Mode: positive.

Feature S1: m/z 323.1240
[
107.049|32.7 <C7H7O+>
116.071|36.1 <C5H10NO2+>
217.119|43.3
259.107|11.0 <C14H15N2O3+>
277.119|18.1 <C14H17N2O4+>
291.098|13.0 <C14H15N2O5+>
305.114|48.5 <C15H17N2O5+>
305.150|26.0
306.098|9.7 <C15H16NO6+>
323.125|100.0 <precursor>
]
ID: Ion formula C15H19N2O6+; adduct and structure open. Confidence 0.99. Eluted at 2.3 min.

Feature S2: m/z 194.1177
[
102.055|3.5
103.054|4.4 <C8H7+>
107.049|3.8
131.049|7.4 <C9H7O+>
133.089|2.2
148.112|100.0 <C10H14N+>
176.107|9.4 <C11H14NO+>
194.118|65.5 <precursor>
]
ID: Ion C11H16NO2+, likely [M+H]+ of C11H15NO2; structure open. Likely class: Carboxylic acids and derivatives. Confidence 0.99. Eluted at 2.3 min.
Structure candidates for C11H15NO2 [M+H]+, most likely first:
N,N-Dimethyl-phenylalanine, CN(C)C(Cc1ccccc1)C(=O)O, p=0.35
not listed, p=0.65

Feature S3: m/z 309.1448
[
124.076|4.9 <C7H10NO+>
263.103|6.1 <C13H15N2O4+>
263.139|5.3 <C14H19N2O3+>
273.087|4.9
273.123|7.0 <C15H17N2O3+>
291.098|25.3
291.134|34.4 <C15H19N2O4+>
292.082|6.6
292.121|8.3
309.146|100.0 <precursor>
]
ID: Ion formula C15H21N2O5+; adduct and structure open. Confidence 0.99. Eluted at 2.3 min.

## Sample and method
Source given for the study: environmental samples
MS platform: Q Exactive
Study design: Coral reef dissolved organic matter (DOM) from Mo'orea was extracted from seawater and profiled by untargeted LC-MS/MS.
Method: Q Exactive LC-MS/MS, PPL extract
Setting: coral reef, Mo'orea
Material: seawater DOM (PPL extract)
Study: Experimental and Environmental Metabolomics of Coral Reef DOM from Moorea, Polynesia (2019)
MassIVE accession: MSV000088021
